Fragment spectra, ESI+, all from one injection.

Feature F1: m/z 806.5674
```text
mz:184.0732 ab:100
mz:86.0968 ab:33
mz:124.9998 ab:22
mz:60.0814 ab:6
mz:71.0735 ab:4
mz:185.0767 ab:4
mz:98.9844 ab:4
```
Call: Level 3: PC 38:6 | C46H80NO8P | [M+H]+. Retention time: 244 s.
Assigned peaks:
- 60.0814 C3H10N+
- 86.0968 C5H12N+
- 124.9998 C2H6O4P+
- 184.0732 C5H15NO4P+

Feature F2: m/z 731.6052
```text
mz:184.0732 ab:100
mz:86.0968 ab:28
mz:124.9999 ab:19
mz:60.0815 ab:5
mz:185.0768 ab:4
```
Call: Lipid: SM 36:1;O2 (C41H83N2O6P, [M+H]+). Retention time: 237 s.
Assigned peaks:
- 60.0815 C3H10N+
- 86.0968 C5H12N+
- 124.9999 C2H6O4P+
- 184.0732 C5H15NO4P+

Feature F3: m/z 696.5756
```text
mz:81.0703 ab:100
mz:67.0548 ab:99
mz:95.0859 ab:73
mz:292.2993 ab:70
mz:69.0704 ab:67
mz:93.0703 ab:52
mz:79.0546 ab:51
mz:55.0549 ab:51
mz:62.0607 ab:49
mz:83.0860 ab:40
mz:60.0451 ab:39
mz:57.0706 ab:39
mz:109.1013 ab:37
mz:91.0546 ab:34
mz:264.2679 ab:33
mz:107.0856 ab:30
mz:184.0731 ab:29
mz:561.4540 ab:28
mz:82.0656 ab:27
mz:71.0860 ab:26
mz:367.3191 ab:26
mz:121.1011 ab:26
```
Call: Formula C41H77NO7 ([M+H]+), rings plus double bonds: 4. No structure assigned. Retention time: 248 s.
Assigned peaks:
- 55.0549 C4H7+
- 57.0706 C4H9+
- 60.0451 C2H6NO+
- 62.0607 C2H8NO+
- 67.0548 C5H7+
- 69.0704 C5H9+
- 71.0860 C5H11+
- 79.0546 C6H7+
- 81.0703 C6H9+
- 82.0656 C5H8N+
- 83.0860 C6H11+
- 91.0546 C7H7+
- 93.0703 C7H9+
- 95.0859 C7H11+
- 107.0856 C8H11+
- 109.1013 C8H13+
- 184.0731 C9H12O4+•
- 292.2993 C20H38N+

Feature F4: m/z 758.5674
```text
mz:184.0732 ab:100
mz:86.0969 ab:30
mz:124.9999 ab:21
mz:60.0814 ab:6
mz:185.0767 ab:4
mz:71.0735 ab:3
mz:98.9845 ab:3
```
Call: Lipid: PC 34:2 (C42H80NO8P, [M+H]+). Retention time: 239 s.
Assigned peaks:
- 60.0814 C3H10N+
- 86.0969 C5H12N+
- 124.9999 C2H6O4P+
- 184.0732 C5H15NO4P+

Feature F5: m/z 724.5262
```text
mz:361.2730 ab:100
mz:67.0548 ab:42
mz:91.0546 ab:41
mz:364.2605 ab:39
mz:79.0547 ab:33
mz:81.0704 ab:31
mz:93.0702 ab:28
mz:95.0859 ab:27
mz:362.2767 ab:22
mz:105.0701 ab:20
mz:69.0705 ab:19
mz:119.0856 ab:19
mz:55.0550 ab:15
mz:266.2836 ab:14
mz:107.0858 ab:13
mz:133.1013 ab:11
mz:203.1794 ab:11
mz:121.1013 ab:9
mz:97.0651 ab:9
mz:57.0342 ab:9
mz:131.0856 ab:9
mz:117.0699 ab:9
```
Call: Composition C41H75NO7P+; not identified further. Likely class: Glycerophospholipids. Retention time: 236 s.
Assigned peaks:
- 55.0550 C4H7+
- 57.0342 C3H5O+
- 67.0548 C5H7+
- 69.0705 C5H9+
- 79.0547 C6H7+
- 81.0704 C6H9+
- 91.0546 C7H7+
- 93.0702 C7H9+
- 95.0859 C7H11+
- 97.0651 C6H9O+
- 105.0701 C8H9+
- 107.0858 C8H11+
- 117.0699 C9H9+
- 119.0856 C9H11+
- 131.0856 C10H11+
- 133.1013 C10H13+
- 203.1794 C15H23+
- 266.2836 C18H36N+
- 361.2730 C23H37O3+
- 364.2605 C18H39NO4P+

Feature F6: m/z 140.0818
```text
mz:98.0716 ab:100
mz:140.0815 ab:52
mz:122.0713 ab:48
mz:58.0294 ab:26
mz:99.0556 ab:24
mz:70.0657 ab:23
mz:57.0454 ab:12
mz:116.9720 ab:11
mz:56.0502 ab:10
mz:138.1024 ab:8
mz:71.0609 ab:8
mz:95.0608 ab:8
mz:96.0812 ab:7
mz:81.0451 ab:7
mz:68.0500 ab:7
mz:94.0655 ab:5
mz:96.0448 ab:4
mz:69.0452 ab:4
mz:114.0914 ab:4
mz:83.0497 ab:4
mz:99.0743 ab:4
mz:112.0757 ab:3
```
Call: Composition C6H10N3O+; not identified further. Retention time: 249 s.
Assigned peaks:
- 56.0502 C3H6N+ loss of C3H4N2O
- 57.0454 C2H5N2+ loss of C4H5NO
- 58.0294 C2H4NO+ loss of C4H6N2
- 68.0500 C4H6N+ loss of C2H4N2O
- 70.0657 C4H8N+ loss of C2H2N2O
- 71.0609 C3H7N2+ loss of C3H3NO
- 81.0451 C4H5N2+ loss of C2H5NO
- 95.0608 C5H7N2+ loss of CH3NO
- 96.0448 C5H6NO+ loss of CH4N2
- 98.0716 C4H8N3+ loss of C2H2O
- 99.0556 C4H7N2O+ loss of C2H3N
- 122.0713 C6H8N3+ loss of H2O
- 140.0815 C6H10N3O+ precursor

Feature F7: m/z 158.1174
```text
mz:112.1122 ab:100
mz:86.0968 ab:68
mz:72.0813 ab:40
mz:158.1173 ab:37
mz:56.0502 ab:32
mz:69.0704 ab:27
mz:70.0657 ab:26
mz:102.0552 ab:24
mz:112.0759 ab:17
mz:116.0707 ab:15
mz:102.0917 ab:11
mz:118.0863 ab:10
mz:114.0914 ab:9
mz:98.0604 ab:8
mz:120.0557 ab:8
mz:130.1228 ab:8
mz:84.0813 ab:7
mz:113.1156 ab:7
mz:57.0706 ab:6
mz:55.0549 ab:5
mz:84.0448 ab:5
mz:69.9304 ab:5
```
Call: C8H16NO2+; most likely C8H15NO2 as [M+H]+. No structure assigned. Retention time: 245 s.
Assigned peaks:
- 55.0549 C4H7+
- 56.0502 C3H6N+
- 57.0706 C4H9+
- 69.0704 C5H9+ loss of C3H7NO2
- 70.0657 C4H8N+ loss of C4H8O2
- 72.0813 C4H10N+ loss of C4H6O2
- 84.0448 C4H6NO+ loss of C4H10O
- 84.0813 C5H10N+ loss of C3H6O2
- 86.0968 C5H12N+ loss of C3H4O2
- 98.0604 C5H8NO+ loss of C3H8O
- 102.0552 C4H8NO2+ loss of C4H8
- 102.0917 C5H12NO+ loss of C3H4O
- 112.0759 C6H10NO+ loss of C2H6O
- 112.1122 C7H14N+ loss of CH2O2
- 114.0914 C6H12NO+ loss of C2H4O
- 116.0707 C5H10NO2+ loss of C3H6
- 118.0863 C5H12NO2+ loss of C3H4
- 130.1228 C7H16NO+ loss of CO
- 158.1173 C8H16NO2+ precursor
Possible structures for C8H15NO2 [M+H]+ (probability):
- 2-(ethenylamino)-4-methylpentanoic acid, C=CNC(CC(C)C)C(=O)O 13%
- 2-methyl-4-(2-methylpropyl)-1,3-oxazolidin-5-one, CC(C)CC1NC(C)OC1=O 4%
- none of these 83%

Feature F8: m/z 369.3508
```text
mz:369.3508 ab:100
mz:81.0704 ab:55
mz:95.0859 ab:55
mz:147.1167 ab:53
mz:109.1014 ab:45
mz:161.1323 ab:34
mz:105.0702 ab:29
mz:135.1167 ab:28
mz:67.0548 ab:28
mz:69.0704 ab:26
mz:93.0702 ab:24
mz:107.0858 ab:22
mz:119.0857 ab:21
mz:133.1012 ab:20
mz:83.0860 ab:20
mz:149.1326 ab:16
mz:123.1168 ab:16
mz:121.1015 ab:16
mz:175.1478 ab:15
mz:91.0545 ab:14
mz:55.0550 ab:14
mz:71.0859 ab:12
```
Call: Composition C27H45+; not identified further. Likely class: Steroids and steroid derivatives. Retention time: 236 s.
Assigned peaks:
- 55.0550 C4H7+
- 67.0548 C5H7+
- 69.0704 C5H9+
- 71.0859 C5H11+
- 81.0704 C6H9+
- 83.0860 C6H11+
- 91.0545 C7H7+
- 93.0702 C7H9+
- 95.0859 C7H11+
- 105.0702 C8H9+
- 107.0858 C8H11+
- 109.1014 C8H13+
- 119.0857 C9H11+
- 123.1168 C9H15+
- 133.1012 C10H13+
- 135.1167 C10H15+
- 147.1167 C11H15+
- 149.1326 C11H17+
- 161.1323 C12H17+
- 175.1478 C13H19+
- 369.3508 C27H45+ precursor

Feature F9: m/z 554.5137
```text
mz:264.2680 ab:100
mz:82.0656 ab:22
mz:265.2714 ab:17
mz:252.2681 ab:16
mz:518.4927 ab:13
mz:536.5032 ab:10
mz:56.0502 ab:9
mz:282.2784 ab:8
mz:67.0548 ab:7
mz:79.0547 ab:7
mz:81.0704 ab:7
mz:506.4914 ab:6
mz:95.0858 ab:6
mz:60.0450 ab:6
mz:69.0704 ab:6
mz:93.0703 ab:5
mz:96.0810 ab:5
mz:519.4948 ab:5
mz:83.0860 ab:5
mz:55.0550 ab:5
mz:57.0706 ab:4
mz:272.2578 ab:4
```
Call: C34H68NO4+; most likely C34H67NO4 as [M+H]+. No structure assigned. Retention time: 239 s.
Assigned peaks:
- 55.0550 C4H7+
- 56.0502 C3H6N+
- 57.0706 C4H9+
- 60.0450 C2H6NO+
- 67.0548 C5H7+
- 69.0704 C5H9+
- 79.0547 C6H7+
- 81.0704 C6H9+
- 82.0656 C5H8N+
- 83.0860 C6H11+
- 93.0703 C7H9+
- 95.0858 C7H11+
- 96.0810 C6H10N+
- 252.2681 C17H34N+
- 264.2680 C18H34N+
- 518.4927 C34H64NO2+ loss of 2 H2O
- 536.5032 C34H66NO3+ loss of H2O

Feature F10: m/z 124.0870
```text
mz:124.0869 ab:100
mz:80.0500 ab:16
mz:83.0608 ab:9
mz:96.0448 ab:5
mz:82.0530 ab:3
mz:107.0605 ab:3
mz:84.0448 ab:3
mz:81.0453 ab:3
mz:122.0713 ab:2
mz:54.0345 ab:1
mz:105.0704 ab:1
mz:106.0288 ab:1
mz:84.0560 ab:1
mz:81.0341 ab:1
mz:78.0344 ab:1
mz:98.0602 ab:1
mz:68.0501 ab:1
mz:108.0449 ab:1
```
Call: Composition C6H10N3+; not identified further. Retention time: 247 s.
Assigned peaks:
- 54.0345 C3H4N+ loss of C3H6N2
- 78.0344 C5H4N+ loss of CH6N2
- 80.0500 C5H6N+ loss of CH4N2
- 81.0453 C4H5N2+ loss of C2H5N
- 83.0608 C4H7N2+ loss of C2H3N
- 107.0605 C6H7N2+ loss of NH3
- 124.0869 C6H10N3+ precursor

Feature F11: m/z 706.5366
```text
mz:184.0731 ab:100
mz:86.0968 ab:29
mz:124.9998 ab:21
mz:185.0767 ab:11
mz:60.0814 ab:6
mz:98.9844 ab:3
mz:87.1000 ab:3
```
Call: Level 3: PC 30:0 | C38H76NO8P | [M+H]+. Retention time: 242 s.
Assigned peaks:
- 60.0814 C3H10N+
- 86.0968 C5H12N+
- 124.9998 C2H6O4P+
- 184.0731 C5H15NO4P+

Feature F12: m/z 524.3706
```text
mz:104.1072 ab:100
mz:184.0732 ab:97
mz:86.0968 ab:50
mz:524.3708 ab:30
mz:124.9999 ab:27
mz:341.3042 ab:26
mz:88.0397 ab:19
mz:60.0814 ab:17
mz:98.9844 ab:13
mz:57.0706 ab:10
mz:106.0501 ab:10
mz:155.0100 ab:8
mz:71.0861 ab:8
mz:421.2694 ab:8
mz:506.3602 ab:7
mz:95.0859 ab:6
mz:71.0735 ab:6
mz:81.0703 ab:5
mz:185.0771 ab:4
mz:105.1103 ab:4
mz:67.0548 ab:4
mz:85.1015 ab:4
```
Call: [M+H]+ of LPC 18:0, C26H54NO7P (rule-based lipid annotation). Retention time: 235 s.
Assigned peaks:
- 57.0706 C4H9+
- 60.0814 C3H10N+
- 67.0548 C5H7+
- 71.0861 C5H11+
- 81.0703 C6H9+
- 86.0968 C5H12N+
- 88.0397 C3H6NO2+
- 95.0859 C7H11+
- 98.9844 H4O4P+
- 104.1072 C5H14NO+
- 106.0501 C3H8NO3+
- 124.9999 C2H6O4P+
- 155.0100 C3H8O5P+
- 184.0732 C5H15NO4P+
- 341.3042 C21H41O3+
- 506.3602 C26H53NO6P+ loss of H2O
- 524.3708 C26H55NO7P+ precursor

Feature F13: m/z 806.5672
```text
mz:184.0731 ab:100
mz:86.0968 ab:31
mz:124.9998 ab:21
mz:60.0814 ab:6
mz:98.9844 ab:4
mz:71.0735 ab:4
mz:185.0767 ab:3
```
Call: [M+H]+ of PC 38:6, C46H80NO8P (rule-based lipid annotation). Retention time: 234 s.
Assigned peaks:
- 60.0814 C3H10N+
- 86.0968 C5H12N+
- 124.9998 C2H6O4P+
- 184.0731 C5H15NO4P+

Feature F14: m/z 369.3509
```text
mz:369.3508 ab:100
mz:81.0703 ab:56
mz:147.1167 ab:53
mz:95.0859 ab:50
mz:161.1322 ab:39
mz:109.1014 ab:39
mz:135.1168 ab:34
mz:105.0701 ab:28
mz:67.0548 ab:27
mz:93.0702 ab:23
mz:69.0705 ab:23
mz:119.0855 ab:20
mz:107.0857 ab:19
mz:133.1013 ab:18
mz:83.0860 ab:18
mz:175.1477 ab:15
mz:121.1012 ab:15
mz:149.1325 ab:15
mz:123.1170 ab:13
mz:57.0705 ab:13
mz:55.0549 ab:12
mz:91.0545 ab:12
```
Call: Composition C27H45+; not identified further. Retention time: 246 s.
Assigned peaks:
- 55.0549 C4H7+
- 57.0705 C4H9+
- 67.0548 C5H7+
- 69.0705 C5H9+
- 81.0703 C6H9+
- 83.0860 C6H11+
- 91.0545 C7H7+
- 93.0702 C7H9+
- 95.0859 C7H11+
- 105.0701 C8H9+
- 107.0857 C8H11+
- 109.1014 C8H13+
- 119.0855 C9H11+
- 123.1170 C9H15+
- 133.1013 C10H13+
- 135.1168 C10H15+
- 147.1167 C11H15+
- 149.1325 C11H17+
- 161.1322 C12H17+
- 175.1477 C13H19+
- 369.3508 C27H45+ precursor

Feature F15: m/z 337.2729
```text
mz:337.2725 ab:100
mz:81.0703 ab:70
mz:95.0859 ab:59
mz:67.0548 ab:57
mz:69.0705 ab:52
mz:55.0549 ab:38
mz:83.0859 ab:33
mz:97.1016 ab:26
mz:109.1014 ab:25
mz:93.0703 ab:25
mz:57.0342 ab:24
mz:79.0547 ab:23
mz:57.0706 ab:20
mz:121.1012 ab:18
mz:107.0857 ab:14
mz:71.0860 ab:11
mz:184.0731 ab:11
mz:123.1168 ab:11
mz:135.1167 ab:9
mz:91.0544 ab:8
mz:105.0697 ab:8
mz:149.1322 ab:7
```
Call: Composition C21H37O3+; not identified further. Retention time: 243 s.
Assigned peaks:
- 55.0549 C4H7+
- 57.0342 C3H5O+
- 57.0706 C4H9+
- 67.0548 C5H7+
- 69.0705 C5H9+
- 71.0860 C5H11+
- 79.0547 C6H7+
- 81.0703 C6H9+
- 83.0859 C6H11+
- 91.0544 C7H7+
- 93.0703 C7H9+
- 95.0859 C7H11+
- 97.1016 C7H13+
- 105.0697 C8H9+
- 107.0857 C8H11+
- 109.1014 C8H13+
- 123.1168 C9H15+
- 135.1167 C10H15+
- 149.1322 C11H17+
- 337.2725 C21H37O3+ precursor

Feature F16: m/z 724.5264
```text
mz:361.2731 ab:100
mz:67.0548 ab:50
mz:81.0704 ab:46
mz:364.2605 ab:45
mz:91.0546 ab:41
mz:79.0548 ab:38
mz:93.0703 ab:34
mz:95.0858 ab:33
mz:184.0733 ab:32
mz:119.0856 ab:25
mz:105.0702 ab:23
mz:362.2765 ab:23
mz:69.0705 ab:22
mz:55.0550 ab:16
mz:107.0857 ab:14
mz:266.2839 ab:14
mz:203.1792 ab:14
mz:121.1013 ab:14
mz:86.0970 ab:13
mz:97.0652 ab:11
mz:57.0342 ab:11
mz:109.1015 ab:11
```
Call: Composition C41H75NO7P+; not identified further. Retention time: 247 s.
Assigned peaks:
- 55.0550 C4H7+
- 57.0342 C3H5O+
- 67.0548 C5H7+
- 69.0705 C5H9+
- 79.0548 C6H7+
- 81.0704 C6H9+
- 86.0970 C5H12N+
- 91.0546 C7H7+
- 93.0703 C7H9+
- 95.0858 C7H11+
- 97.0652 C6H9O+
- 105.0702 C8H9+
- 107.0857 C8H11+
- 109.1015 C8H13+
- 119.0856 C9H11+
- 184.0733 C5H15NO4P+
- 203.1792 C15H23+
- 266.2839 C18H36N+
- 361.2731 C23H37O3+
- 364.2605 C18H39NO4P+

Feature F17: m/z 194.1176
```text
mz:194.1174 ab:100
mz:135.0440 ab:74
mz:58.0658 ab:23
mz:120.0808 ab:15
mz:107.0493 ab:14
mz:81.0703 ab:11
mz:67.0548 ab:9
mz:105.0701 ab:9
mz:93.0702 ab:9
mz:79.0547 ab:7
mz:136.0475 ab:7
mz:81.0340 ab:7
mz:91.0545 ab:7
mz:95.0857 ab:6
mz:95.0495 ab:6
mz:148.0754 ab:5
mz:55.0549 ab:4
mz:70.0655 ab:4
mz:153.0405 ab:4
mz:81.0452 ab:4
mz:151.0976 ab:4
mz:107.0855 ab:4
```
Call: Composition C11H16NO2+; not identified further. Retention time: 243 s.
Assigned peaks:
- 55.0549 C4H7+
- 58.0658 C3H8N+
- 67.0548 C5H7+
- 70.0655 C4H8N+
- 79.0547 C6H7+
- 81.0340 C5H5O+
- 81.0703 C6H9+
- 91.0545 C7H7+
- 93.0702 C7H9+
- 95.0495 C6H7O+ loss of C5H9NO
- 95.0857 C7H11+ loss of C4H5NO2
- 105.0701 C8H9+ loss of C3H7NO2
- 107.0493 C7H7O+ loss of C4H9NO
- 107.0855 C8H11+ loss of C3H5NO2
- 120.0808 C8H10N+ loss of C3H6O2
- 135.0440 C8H7O2+ loss of C3H9N
- 148.0754 C9H10NO+ loss of C2H6O
- 194.1174 C11H16NO2+ precursor

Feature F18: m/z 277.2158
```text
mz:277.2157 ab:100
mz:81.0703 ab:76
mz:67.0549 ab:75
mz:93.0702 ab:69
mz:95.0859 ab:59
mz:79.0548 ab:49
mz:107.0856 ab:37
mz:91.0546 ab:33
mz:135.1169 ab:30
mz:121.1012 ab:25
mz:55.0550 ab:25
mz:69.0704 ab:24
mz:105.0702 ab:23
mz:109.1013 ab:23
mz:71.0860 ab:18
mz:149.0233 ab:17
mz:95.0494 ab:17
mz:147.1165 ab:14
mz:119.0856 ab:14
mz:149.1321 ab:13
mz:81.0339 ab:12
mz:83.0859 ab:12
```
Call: Composition C18H29O2+; not identified further. Retention time: 246 s.
Assigned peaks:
- 55.0550 C4H7+
- 67.0549 C5H7+
- 69.0704 C5H9+
- 71.0860 C5H11+
- 79.0548 C6H7+
- 81.0339 C5H5O+
- 81.0703 C6H9+
- 83.0859 C6H11+
- 91.0546 C7H7+
- 93.0702 C7H9+
- 95.0494 C6H7O+
- 95.0859 C7H11+
- 105.0702 C8H9+
- 107.0856 C8H11+
- 109.1013 C8H13+
- 119.0856 C9H11+
- 135.1169 C10H15+
- 147.1165 C11H15+
- 149.1321 C11H17+
- 277.2157 C18H29O2+ precursor

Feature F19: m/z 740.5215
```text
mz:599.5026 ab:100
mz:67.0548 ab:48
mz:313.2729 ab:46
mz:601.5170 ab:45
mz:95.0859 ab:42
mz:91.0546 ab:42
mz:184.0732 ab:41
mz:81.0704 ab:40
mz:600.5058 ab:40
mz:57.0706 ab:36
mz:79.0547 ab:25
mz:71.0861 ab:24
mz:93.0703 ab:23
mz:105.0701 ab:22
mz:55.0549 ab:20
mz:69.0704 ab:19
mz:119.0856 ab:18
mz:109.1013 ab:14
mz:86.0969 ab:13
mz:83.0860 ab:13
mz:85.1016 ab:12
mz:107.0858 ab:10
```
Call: Composition C41H75NO8P+; not identified further. Retention time: 247 s.
Assigned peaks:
- 55.0549 C4H7+
- 57.0706 C4H9+
- 67.0548 C5H7+
- 69.0704 C5H9+
- 71.0861 C5H11+
- 79.0547 C6H7+
- 81.0704 C6H9+
- 83.0860 C6H11+
- 85.1016 C6H13+
- 86.0969 C5H12N+
- 91.0546 C7H7+
- 93.0703 C7H9+
- 95.0859 C7H11+
- 105.0701 C8H9+
- 107.0858 C8H11+
- 109.1013 C8H13+
- 119.0856 C9H11+
- 184.0732 C5H15NO4P+
- 599.5026 C39H67O4+

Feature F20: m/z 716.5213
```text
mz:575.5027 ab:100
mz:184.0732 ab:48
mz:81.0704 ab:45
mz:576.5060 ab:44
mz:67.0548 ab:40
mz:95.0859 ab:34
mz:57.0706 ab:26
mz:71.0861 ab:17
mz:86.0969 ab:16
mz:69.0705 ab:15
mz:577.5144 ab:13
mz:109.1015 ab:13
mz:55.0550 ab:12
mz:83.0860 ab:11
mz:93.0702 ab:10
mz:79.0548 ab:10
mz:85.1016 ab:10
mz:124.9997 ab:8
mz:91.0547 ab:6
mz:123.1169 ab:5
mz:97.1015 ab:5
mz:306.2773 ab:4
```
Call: Composition C39H75NO8P+; not identified further. Retention time: 239 s.
Assigned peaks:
- 55.0550 C4H7+
- 57.0706 C4H9+
- 67.0548 C5H7+
- 69.0705 C5H9+
- 71.0861 C5H11+
- 79.0548 C6H7+
- 81.0704 C6H9+
- 83.0860 C6H11+
- 85.1016 C6H13+
- 86.0969 C5H12N+
- 91.0547 C7H7+
- 93.0702 C7H9+
- 95.0859 C7H11+
- 97.1015 C7H13+
- 109.1015 C8H13+
- 123.1169 C9H15+
- 124.9997 C2H6O4P+
- 184.0732 C5H15NO4P+
- 575.5027 C37H67O4+

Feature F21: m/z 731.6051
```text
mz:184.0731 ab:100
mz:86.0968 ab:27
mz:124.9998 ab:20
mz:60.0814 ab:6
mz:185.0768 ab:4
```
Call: sphingomyelin; SM 36:1;O2; C41H83N2O6P; [M+H]+. Only the total of carbons and double bonds is known. Retention time: 248 s.
Assigned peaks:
- 60.0814 C3H10N+
- 86.0968 C5H12N+
- 124.9998 C2H6O4P+
- 184.0731 C5H15NO4P+

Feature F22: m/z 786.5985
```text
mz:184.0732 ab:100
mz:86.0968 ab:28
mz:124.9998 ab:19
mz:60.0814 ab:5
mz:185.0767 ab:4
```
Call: Lipid: PC 36:2 (C44H84NO8P, [M+H]+). Retention time: 247 s.
Assigned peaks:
- 60.0814 C3H10N+
- 86.0968 C5H12N+
- 124.9998 C2H6O4P+
- 184.0732 C5H15NO4P+

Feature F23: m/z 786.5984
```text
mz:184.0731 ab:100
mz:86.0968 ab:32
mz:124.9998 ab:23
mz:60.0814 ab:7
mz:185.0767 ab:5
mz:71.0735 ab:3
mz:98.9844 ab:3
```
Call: Lipid: PC 36:2 (C44H84NO8P, [M+H]+). Retention time: 234 s.
Assigned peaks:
- 60.0814 C3H10N+
- 86.0968 C5H12N+
- 124.9998 C2H6O4P+
- 184.0731 C5H15NO4P+

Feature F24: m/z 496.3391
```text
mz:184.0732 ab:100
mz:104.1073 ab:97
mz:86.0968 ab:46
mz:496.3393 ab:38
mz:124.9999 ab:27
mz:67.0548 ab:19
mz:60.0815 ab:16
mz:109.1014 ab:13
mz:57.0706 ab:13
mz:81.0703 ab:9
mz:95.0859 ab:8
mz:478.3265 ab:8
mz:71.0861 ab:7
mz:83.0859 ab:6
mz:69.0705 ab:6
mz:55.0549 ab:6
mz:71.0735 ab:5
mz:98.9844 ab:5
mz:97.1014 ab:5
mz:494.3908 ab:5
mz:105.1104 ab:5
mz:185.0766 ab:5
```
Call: lysophosphatidylcholine; LPC 16:0; C24H50NO7P; [M+H]+. Retention time: 243 s.
Assigned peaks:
- 55.0549 C4H7+
- 57.0706 C4H9+
- 60.0815 C3H10N+
- 67.0548 C5H7+
- 69.0705 C5H9+
- 71.0861 C5H11+
- 81.0703 C6H9+
- 83.0859 C6H11+
- 86.0968 C5H12N+
- 95.0859 C7H11+
- 97.1014 C7H13+
- 98.9844 H4O4P+
- 104.1073 C5H14NO+
- 109.1014 C8H13+
- 124.9999 C2H6O4P+
- 184.0732 C5H15NO4P+
- 496.3393 C24H51NO7P+ precursor

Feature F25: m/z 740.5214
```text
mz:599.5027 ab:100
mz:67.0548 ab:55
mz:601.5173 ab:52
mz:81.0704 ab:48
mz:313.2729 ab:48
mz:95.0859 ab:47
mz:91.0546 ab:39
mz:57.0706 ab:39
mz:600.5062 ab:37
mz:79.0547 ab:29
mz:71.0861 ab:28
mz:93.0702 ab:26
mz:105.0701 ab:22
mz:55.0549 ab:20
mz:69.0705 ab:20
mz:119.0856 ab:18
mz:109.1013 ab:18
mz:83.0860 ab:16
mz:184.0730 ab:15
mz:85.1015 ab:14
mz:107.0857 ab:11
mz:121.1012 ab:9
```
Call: Composition C41H75NO8P+; not identified further. Likely class: Glycerophospholipids. Retention time: 236 s.
Assigned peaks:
- 55.0549 C4H7+
- 57.0706 C4H9+
- 67.0548 C5H7+
- 69.0705 C5H9+
- 71.0861 C5H11+
- 79.0547 C6H7+
- 81.0704 C6H9+
- 83.0860 C6H11+
- 85.1015 C6H13+
- 91.0546 C7H7+
- 93.0702 C7H9+
- 95.0859 C7H11+
- 105.0701 C8H9+
- 107.0857 C8H11+
- 109.1013 C8H13+
- 119.0856 C9H11+
- 184.0730 C5H15NO4P+
- 599.5027 C39H67O4+

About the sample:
Organism or sample type: Mus musculus
Acquired on: Q Exactive Plus
Preparation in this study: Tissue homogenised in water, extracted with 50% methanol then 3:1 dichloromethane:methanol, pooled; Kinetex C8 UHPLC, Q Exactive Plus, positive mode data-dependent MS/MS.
Sample: strain: C3H/HeJ; material: oesophagus; method: C8 column, positive mode, Q Exactive Plus; time: 17 days after infection; treatment: infected, benznidazole; health: acute Chagas disease
Project: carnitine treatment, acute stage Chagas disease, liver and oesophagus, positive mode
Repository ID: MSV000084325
